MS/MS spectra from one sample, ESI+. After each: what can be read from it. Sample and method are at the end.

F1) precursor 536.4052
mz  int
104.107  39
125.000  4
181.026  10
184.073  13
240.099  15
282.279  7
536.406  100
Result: C28H59NO6P+; most likely C28H58NO6P as [M+H]+. No structure assigned. Class: Glycerophospholipids. RT = 1604 s.
Peak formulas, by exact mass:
m/z 536.406 C28H59NO6P+ precursor
m/z 282.279 C18H36NO+
m/z 240.099 C8H19NO5P+
m/z 184.073 C5H15NO4P+
m/z 181.026 C5H10O5P+
m/z 125.000 C2H6O4P+
m/z 104.107 C5H14NO+

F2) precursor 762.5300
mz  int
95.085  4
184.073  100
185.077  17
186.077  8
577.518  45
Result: Fragments are those of a phosphatidylserine. Mass fits PS 34:1, C40H76NO10P, as [M+H]+. RT = 1596 s.
Peak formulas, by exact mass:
m/z 577.518 C37H69O4+
m/z 95.085 C7H11+

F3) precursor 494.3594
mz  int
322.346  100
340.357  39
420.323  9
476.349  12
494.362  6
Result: Lipid LPE O-20:1 (C25H52NO6P, [M+H]+); chains and positions are not fixed. RT = 1625 s.
Peak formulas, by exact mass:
m/z 494.362 C25H53NO6P+ precursor
m/z 476.349 C25H51NO5P+
m/z 420.323 C22H47NO4P+
m/z 340.357 C22H46NO+
m/z 322.346 C22H44N+

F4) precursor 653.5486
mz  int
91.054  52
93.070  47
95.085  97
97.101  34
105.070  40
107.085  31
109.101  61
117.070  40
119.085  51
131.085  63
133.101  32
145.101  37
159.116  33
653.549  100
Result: Ion formula C43H73O4+; adduct and structure open. Class: Glycerolipids. RT = 1635 s.
Peak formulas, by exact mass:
m/z 653.549 C43H73O4+ precursor
m/z 159.116 C12H15+
m/z 145.101 C11H13+
m/z 133.101 C10H13+
m/z 131.085 C10H11+
m/z 119.085 C9H11+
m/z 117.070 C9H9+
m/z 109.101 C8H13+
m/z 107.085 C8H11+
m/z 105.070 C8H9+
m/z 97.101 C7H13+
m/z 95.085 C7H11+
m/z 93.070 C7H9+
m/z 91.054 C7H7+

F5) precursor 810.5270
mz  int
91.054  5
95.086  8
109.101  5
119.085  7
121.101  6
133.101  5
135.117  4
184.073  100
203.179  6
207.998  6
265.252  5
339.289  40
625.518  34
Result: Level 3: PS 38:5 | C44H76NO10P | [M+H]+. RT = 1529 s.
Peak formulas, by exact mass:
m/z 339.289 C21H39O3+
m/z 265.252 C18H33O+
m/z 203.179 C15H23+
m/z 135.117 C10H15+
m/z 133.101 C10H13+
m/z 121.101 C9H13+
m/z 119.085 C9H11+
m/z 109.101 C8H13+
m/z 95.086 C7H11+
m/z 91.054 C7H7+

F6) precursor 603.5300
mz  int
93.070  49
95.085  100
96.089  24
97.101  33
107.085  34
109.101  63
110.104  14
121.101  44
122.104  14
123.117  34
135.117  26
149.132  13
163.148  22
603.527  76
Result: Level 4: C39H71O4+. RT = 1525 s.
Peak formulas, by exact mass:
m/z 603.527 C39H71O4+ precursor
m/z 163.148 C12H19+
m/z 149.132 C11H17+
m/z 135.117 C10H15+
m/z 123.117 C9H15+
m/z 121.101 C9H13+
m/z 109.101 C8H13+
m/z 107.085 C8H11+
m/z 97.101 C7H13+
m/z 95.085 C7H11+
m/z 93.070 C7H9+

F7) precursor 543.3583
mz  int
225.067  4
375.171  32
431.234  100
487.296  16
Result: C33H52O4P+; most likely C33H51O4P as [M+H]+. No structure assigned. RT = 1655 s.
Peak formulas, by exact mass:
m/z 487.296 C29H44O4P+
m/z 431.234 C25H36O4P+
m/z 375.171 C21H28O4P+
m/z 225.067 C11H14O3P+

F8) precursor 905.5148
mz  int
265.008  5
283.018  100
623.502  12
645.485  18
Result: Lipid PI 38:6 (C47H79O13P, [M+Na]+); chains and positions are not fixed. RT = 1452 s.
Peak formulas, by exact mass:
m/z 283.018 C6H13NaO9P+
m/z 265.008 C6H11NaO8P+

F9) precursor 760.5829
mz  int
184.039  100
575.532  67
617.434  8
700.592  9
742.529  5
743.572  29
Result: Ion formula C42H83NO8P+; adduct and structure open. Class: Glycerophospholipids. RT = 1555 s.
Peak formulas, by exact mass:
m/z 184.039 C11H6NO2+

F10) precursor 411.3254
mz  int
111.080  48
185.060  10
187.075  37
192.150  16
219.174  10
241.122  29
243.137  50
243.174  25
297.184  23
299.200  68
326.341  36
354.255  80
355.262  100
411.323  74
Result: C28H43O2+; most likely C28H42O2 as [M+H]+. No structure assigned. RT = 1791 s.
Peak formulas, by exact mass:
m/z 411.323 C28H43O2+ precursor
m/z 355.262 C24H35O2+
m/z 354.255 C24H34O2+•
m/z 299.200 C20H27O2+
m/z 297.184 C20H25O2+
m/z 243.174 C17H23O+
m/z 243.137 C16H19O2+
m/z 241.122 C16H17O2+
m/z 219.174 C15H23O+
m/z 192.150 C13H20O+•
m/z 187.075 C12H11O2+
m/z 185.060 C12H9O2+
m/z 111.080 C7H11O+
Ranked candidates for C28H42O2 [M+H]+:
2,6-ditert-butyl-4-(3,5-ditert-butyl-4-hydroxyphenyl)phenol, CC(C)(C)c1cc(-c2cc(C(C)(C)C)c(O)c(C(C)(C)C)c2)cc(C(C)(C)C)c1O, p=0.23
CC(C)(C)C1=CC(C(C)(C)C)C=C(C2=CC(C(C)(C)C)C=C(C(C)(C)C)C2=O)C1=O, p=0.07
something else, p=0.70

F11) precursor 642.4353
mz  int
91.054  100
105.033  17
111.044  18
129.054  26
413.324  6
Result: C38H60NO7+; most likely C38H56O7 as [M+NH4]+. No structure assigned. RT = 1821 s.
Peak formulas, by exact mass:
m/z 413.324 C24H45O5+
m/z 129.054 C6H9O3+
m/z 111.044 C6H7O2+
m/z 105.033 C7H5O+
m/z 91.054 C7H7+
Ranked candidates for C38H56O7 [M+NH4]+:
CCCCCCCCCCCCCCCCCC(=O)OCC(O)C1OC(c2ccccc2)OC2COC(c3ccccc3)OC21, p=0.12
CC(C)CCCCCCCCCCCCCCC(=O)OCC(O)C1OC(c2ccccc2)OC2COC(c3ccccc3)OC21, p=0.04
something else, p=0.84

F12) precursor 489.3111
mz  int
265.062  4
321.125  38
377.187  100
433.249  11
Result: C29H46O4P+; most likely C29H45O4P as [M+H]+. No structure assigned. RT = 1671 s.
Peak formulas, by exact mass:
m/z 433.249 C25H38O4P+
m/z 377.187 C21H30O4P+
m/z 321.125 C17H22O4P+
m/z 265.062 C13H14O4P+
Ranked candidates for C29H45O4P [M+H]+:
bis(2,4-ditert-butylphenyl) methyl phosphate, COP(=O)(Oc1ccc(C(C)(C)C)cc1C(C)(C)C)Oc1ccc(C(C)(C)C)cc1C(C)(C)C, p=0.20
something else, p=0.80

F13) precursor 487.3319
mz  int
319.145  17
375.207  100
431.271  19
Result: C30H48O3P+; most likely C30H47O3P as [M+H]+. No structure assigned. Class: Benzene and substituted derivatives. RT = 1750 s.
Peak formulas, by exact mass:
m/z 431.271 C26H40O3P+
m/z 375.207 C22H32O3P+
m/z 319.145 C18H24O3P+
Ranked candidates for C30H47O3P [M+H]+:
CCP(=O)(Oc1ccc(C(C)(C)C)cc1C(C)(C)C)Oc1ccc(C(C)(C)C)cc1C(C)(C)C (in silico), p=0.08
bis(2,4-ditert-butyl-6-methylphenyl) hydrogen phosphite, Cc1cc(C(C)(C)C)cc(C(C)(C)C)c1OP(O)Oc1c(C)cc(C(C)(C)C)cc1C(C)(C)C, p=0.06
bis(2,4-ditert-butylphenyl) ethyl phosphite, CCOP(Oc1ccc(C(C)(C)C)cc1C(C)(C)C)Oc1ccc(C(C)(C)C)cc1C(C)(C)C, p=0.04
bis(2,6-ditert-butyl-4-methylphenyl) hydrogen phosphite, Cc1cc(C(C)(C)C)c(OP(O)Oc2c(C(C)(C)C)cc(C)cc2C(C)(C)C)c(C(C)(C)C)c1, p=0.04
something else, p=0.78

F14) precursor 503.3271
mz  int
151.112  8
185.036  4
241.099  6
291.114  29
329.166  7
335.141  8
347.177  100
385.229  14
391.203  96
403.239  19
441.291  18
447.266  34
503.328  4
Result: C30H48O4P+; most likely C30H47O4P as [M+H]+. No structure assigned. Class: Benzene and substituted derivatives. RT = 1550 s.
Peak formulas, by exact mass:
m/z 503.328 C30H48O4P+ precursor
m/z 447.266 C26H40O4P+
m/z 403.239 C24H36O3P+
m/z 391.203 C22H32O4P+
m/z 347.177 C20H28O3P+
m/z 335.141 C18H24O4P+
m/z 291.114 C16H20O3P+
m/z 241.099 C12H18O3P+
m/z 185.036 C8H10O3P+
m/z 151.112 C10H15O+
Ranked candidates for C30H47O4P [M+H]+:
bis(2,4-ditert-butylphenyl) 2-hydroxyethyl phosphite, CC(C)(C)c1ccc(OP(OCCO)Oc2ccc(C(C)(C)C)cc2C(C)(C)C)c(C(C)(C)C)c1, p=0.42
something else, p=0.58

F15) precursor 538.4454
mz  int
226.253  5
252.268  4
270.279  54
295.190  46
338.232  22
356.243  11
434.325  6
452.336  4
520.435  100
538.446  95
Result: Tentative composition C32H60NO5+. RT = 1544 s.
Peak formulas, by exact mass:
m/z 538.446 C32H60NO5+ precursor
m/z 520.435 C32H58NO4+
m/z 452.336 C26H46NO5+
m/z 356.243 C19H34NO5+
m/z 338.232 C19H32NO4+
m/z 295.190 C17H27O4+
m/z 270.279 C17H36NO+
m/z 252.268 C17H34N+
m/z 226.253 C15H32N+

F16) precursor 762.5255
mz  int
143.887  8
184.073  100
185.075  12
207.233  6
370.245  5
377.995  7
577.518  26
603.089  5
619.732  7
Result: C40H77NO10P+; most likely C40H76NO10P as [M+H]+. No structure assigned. Class: Glycerophospholipids. RT = 1657 s.
Peak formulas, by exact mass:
m/z 577.518 C37H69O4+
m/z 184.073 C5H15NO4P+

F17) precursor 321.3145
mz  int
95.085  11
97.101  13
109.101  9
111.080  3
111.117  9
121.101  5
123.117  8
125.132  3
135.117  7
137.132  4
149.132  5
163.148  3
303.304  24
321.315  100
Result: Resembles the [M+H-H2O]+ spectrum of Lactobacillic acid (CCCCCCC1CC1CCCCCCCCCC(=O)O, m/z 279.2682); the precursor differs by +C3H6. 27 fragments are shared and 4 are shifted. That gives C22H41O+. RT = 1802 s.
Peak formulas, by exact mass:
m/z 321.315 C22H41O+ precursor
m/z 303.304 C22H39+
m/z 163.148 C12H19+
m/z 149.132 C11H17+
m/z 137.132 C10H17+
m/z 135.117 C10H15+
m/z 125.132 C9H17+
m/z 123.117 C9H15+
m/z 121.101 C9H13+
m/z 111.117 C8H15+
m/z 111.080 C7H11O+
m/z 109.101 C8H13+
m/z 97.101 C7H13+
m/z 95.085 C7H11+

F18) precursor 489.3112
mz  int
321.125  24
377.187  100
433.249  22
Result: C29H46O4P+; most likely C29H45O4P as [M+H]+. No structure assigned. RT = 1500 s.
Peak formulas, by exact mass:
m/z 433.249 C25H38O4P+
m/z 377.187 C21H30O4P+
m/z 321.125 C17H22O4P+
Ranked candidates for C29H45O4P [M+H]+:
bis(2,4-ditert-butylphenyl) methyl phosphate, COP(=O)(Oc1ccc(C(C)(C)C)cc1C(C)(C)C)Oc1ccc(C(C)(C)C)cc1C(C)(C)C, p=0.24
something else, p=0.76

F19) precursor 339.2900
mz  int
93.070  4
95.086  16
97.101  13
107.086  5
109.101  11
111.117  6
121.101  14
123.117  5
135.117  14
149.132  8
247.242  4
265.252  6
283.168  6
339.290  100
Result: Tentative composition C21H39O3+. RT = 1580 s.
Peak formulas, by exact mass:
m/z 339.290 C21H39O3+ precursor
m/z 265.252 C18H33O+
m/z 247.242 C18H31+
m/z 149.132 C11H17+
m/z 135.117 C10H15+
m/z 123.117 C9H15+
m/z 121.101 C9H13+
m/z 111.117 C8H15+
m/z 109.101 C8H13+
m/z 107.086 C8H11+
m/z 97.101 C7H13+
m/z 95.086 C7H11+
m/z 93.070 C7H9+

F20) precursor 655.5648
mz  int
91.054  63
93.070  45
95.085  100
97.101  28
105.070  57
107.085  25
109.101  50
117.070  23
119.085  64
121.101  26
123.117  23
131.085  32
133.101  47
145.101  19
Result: C43H75O4+; most likely C43H76O5 as [M+H-H2O]+. No structure assigned. Class: Glycerolipids. RT = 1782 s.
Peak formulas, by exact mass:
m/z 145.101 C11H13+
m/z 133.101 C10H13+
m/z 131.085 C10H11+
m/z 123.117 C9H15+
m/z 121.101 C9H13+
m/z 119.085 C9H11+
m/z 117.070 C9H9+
m/z 109.101 C8H13+
m/z 107.085 C8H11+
m/z 105.070 C8H9+
m/z 97.101 C7H13+
m/z 95.085 C7H11+
m/z 93.070 C7H9+
m/z 91.054 C7H7+

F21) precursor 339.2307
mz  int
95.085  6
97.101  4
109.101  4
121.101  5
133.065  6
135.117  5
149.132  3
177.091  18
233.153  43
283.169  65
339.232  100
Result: C23H31O2+; most likely C23H30O2 as [M+H]+. No structure assigned. RT = 1706 s.
Peak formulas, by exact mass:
m/z 339.232 C23H31O2+ precursor
m/z 283.169 C19H23O2+
m/z 233.153 C15H21O2+
m/z 177.091 C11H13O2+
m/z 149.132 C11H17+
m/z 135.117 C10H15+
m/z 133.065 C9H9O+
m/z 121.101 C9H13+
m/z 109.101 C8H13+
m/z 97.101 C7H13+
m/z 95.085 C7H11+

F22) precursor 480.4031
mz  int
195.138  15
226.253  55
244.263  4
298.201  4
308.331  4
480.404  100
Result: Tentative composition C29H54NO4+. RT = 1491 s.
Peak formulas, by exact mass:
m/z 480.404 C29H54NO4+ precursor
m/z 308.331 C21H42N+
m/z 298.201 C16H28NO4+
m/z 244.263 C15H34NO+
m/z 226.253 C15H32N+
m/z 195.138 C12H19O2+

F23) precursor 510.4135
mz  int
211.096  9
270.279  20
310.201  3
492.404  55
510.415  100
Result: Ion formula C30H56NO5+; adduct and structure open. RT = 1569 s.
Peak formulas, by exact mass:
m/z 510.415 C30H56NO5+ precursor
m/z 492.404 C30H54NO4+
m/z 310.201 C17H28NO4+
m/z 270.279 C17H36NO+
m/z 211.096 C11H15O4+

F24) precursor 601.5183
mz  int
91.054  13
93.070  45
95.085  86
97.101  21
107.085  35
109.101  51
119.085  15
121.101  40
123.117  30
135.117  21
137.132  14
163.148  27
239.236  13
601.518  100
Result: C39H69O4+; most likely C39H70O5 as [M+H-H2O]+. No structure assigned. Class: Glycerolipids. RT = 1527 s.
Peak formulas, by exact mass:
m/z 601.518 C39H69O4+ precursor
m/z 239.236 C16H31O+
m/z 163.148 C12H19+
m/z 137.132 C10H17+
m/z 135.117 C10H15+
m/z 123.117 C9H15+
m/z 121.101 C9H13+
m/z 119.085 C9H11+
m/z 109.101 C8H13+
m/z 107.085 C8H11+
m/z 97.101 C7H13+
m/z 95.085 C7H11+
m/z 93.070 C7H9+
m/z 91.054 C7H7+

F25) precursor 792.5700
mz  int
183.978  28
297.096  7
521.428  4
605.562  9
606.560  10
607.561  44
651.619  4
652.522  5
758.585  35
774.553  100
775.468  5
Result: [M+H]+ of PS 36:0, C42H82NO10P (rule-based lipid annotation). Sum composition; the individual chains are not resolved. RT = 1667 s.
Peak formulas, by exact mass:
m/z 606.560 C35H77NO4P+
m/z 605.562 C36H78O4P+
m/z 297.096 C14H17O7+

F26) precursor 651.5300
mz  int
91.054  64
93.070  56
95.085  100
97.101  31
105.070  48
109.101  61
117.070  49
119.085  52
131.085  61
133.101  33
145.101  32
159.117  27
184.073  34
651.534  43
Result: The ion is best explained as C43H71O4+. RT = 1621 s.
Peak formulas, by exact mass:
m/z 651.534 C43H71O4+ precursor
m/z 184.073 C9H12O4+•
m/z 159.117 C12H15+
m/z 145.101 C11H13+
m/z 133.101 C10H13+
m/z 131.085 C10H11+
m/z 119.085 C9H11+
m/z 117.070 C9H9+
m/z 109.101 C8H13+
m/z 105.070 C8H9+
m/z 97.101 C7H13+
m/z 95.085 C7H11+
m/z 93.070 C7H9+
m/z 91.054 C7H7+

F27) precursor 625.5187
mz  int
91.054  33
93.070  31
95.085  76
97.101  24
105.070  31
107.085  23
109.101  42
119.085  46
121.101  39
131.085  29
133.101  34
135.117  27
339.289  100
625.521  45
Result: C41H69O4+; most likely C41H70O5 as [M+H-H2O]+. No structure assigned. Class: Glycerolipids. RT = 1470 s.
Peak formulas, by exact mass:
m/z 625.521 C41H69O4+ precursor
m/z 339.289 C21H39O3+
m/z 135.117 C10H15+
m/z 133.101 C10H13+
m/z 131.085 C10H11+
m/z 121.101 C9H13+
m/z 119.085 C9H11+
m/z 109.101 C8H13+
m/z 107.085 C8H11+
m/z 105.070 C8H9+
m/z 97.101 C7H13+
m/z 95.085 C7H11+
m/z 93.070 C7H9+
m/z 91.054 C7H7+

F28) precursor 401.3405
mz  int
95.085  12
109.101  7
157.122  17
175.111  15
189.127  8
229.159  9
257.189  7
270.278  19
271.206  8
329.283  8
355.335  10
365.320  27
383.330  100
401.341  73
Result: Ion formula C27H45O2+; adduct and structure open. Class: Steroids and steroid derivatives. RT = 1688 s.
Peak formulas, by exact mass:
m/z 401.341 C27H45O2+ precursor
m/z 383.330 C27H43O+
m/z 365.320 C27H41+
m/z 355.335 C26H43+
m/z 329.283 C23H37O+
m/z 271.206 C19H27O+
m/z 257.189 C18H25O+
m/z 229.159 C16H21O+
m/z 189.127 C13H17O+
m/z 175.111 C12H15O+
m/z 157.122 C9H17O2+
m/z 109.101 C8H13+
m/z 95.085 C7H11+

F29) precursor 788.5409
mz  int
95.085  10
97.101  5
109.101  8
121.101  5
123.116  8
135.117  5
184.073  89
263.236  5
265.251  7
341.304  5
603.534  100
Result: Lipid: PS 36:2 (C42H78NO10P, [M+H]+). Sum composition; the individual chains are not resolved. RT = 1669 s.
Peak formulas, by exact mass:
m/z 603.534 C39H71O4+
m/z 341.304 C21H41O3+
m/z 265.251 C18H33O+
m/z 263.236 C18H31O+
m/z 135.117 C10H15+
m/z 123.116 C9H15+
m/z 121.101 C9H13+
m/z 109.101 C8H13+
m/z 97.101 C7H13+
m/z 95.085 C7H11+

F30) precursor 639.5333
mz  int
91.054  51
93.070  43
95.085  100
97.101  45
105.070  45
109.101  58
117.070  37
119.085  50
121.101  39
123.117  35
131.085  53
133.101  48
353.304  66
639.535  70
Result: Tentative composition C42H71O4+. RT = 1547 s.
Peak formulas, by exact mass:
m/z 639.535 C42H71O4+ precursor
m/z 353.304 C22H41O3+
m/z 133.101 C10H13+
m/z 131.085 C10H11+
m/z 123.117 C9H15+
m/z 121.101 C9H13+
m/z 119.085 C9H11+
m/z 117.070 C9H9+
m/z 109.101 C8H13+
m/z 105.070 C8H9+
m/z 97.101 C7H13+
m/z 95.085 C7H11+
m/z 93.070 C7H9+
m/z 91.054 C7H7+

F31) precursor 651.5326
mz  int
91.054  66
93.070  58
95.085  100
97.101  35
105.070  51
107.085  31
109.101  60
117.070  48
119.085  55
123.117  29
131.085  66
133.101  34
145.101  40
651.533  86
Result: C43H71O4+; most likely C43H72O5 as [M+H-H2O]+. No structure assigned. Class: Glycerolipids. RT = 1558 s.
Peak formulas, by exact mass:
m/z 651.533 C43H71O4+ precursor
m/z 145.101 C11H13+
m/z 133.101 C10H13+
m/z 131.085 C10H11+
m/z 123.117 C9H15+
m/z 119.085 C9H11+
m/z 117.070 C9H9+
m/z 109.101 C8H13+
m/z 107.085 C8H11+
m/z 105.070 C8H9+
m/z 97.101 C7H13+
m/z 95.085 C7H11+
m/z 93.070 C7H9+
m/z 91.054 C7H7+

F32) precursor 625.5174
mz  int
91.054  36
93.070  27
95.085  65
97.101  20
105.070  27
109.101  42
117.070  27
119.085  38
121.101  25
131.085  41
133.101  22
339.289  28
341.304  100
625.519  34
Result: Ion formula C41H69O4+; adduct and structure open. Class: Glycerolipids. RT = 1533 s.
Peak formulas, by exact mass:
m/z 625.519 C41H69O4+ precursor
m/z 341.304 C21H41O3+
m/z 339.289 C21H39O3+
m/z 133.101 C10H13+
m/z 131.085 C10H11+
m/z 121.101 C9H13+
m/z 119.085 C9H11+
m/z 117.070 C9H9+
m/z 109.101 C8H13+
m/z 105.070 C8H9+
m/z 97.101 C7H13+
m/z 95.085 C7H11+
m/z 93.070 C7H9+
m/z 91.054 C7H7+

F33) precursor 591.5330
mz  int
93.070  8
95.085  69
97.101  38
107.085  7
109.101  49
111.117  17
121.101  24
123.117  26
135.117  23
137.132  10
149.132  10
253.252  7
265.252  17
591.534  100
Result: C38H71O4+; most likely C38H72O5 as [M+H-H2O]+. No structure assigned. Class: Glycerolipids. RT = 1627 s.
Peak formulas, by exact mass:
m/z 591.534 C38H71O4+ precursor
m/z 265.252 C18H33O+
m/z 253.252 C17H33O+
m/z 149.132 C11H17+
m/z 137.132 C10H17+
m/z 135.117 C10H15+
m/z 123.117 C9H15+
m/z 121.101 C9H13+
m/z 111.117 C8H15+
m/z 109.101 C8H13+
m/z 107.085 C8H11+
m/z 97.101 C7H13+
m/z 95.085 C7H11+
m/z 93.070 C7H9+

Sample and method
Species: Homo sapiens
Mass spectrometer: LTQ Orbitrap Velos
Preparation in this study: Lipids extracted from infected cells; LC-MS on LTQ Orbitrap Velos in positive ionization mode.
Treatment: icSARS-CoV delta ORF6 mutant infection
Time: 60 h post-infection
Material: cells
Method: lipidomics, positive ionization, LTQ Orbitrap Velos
Dose: MOI 5
Strain: 2B4
Study: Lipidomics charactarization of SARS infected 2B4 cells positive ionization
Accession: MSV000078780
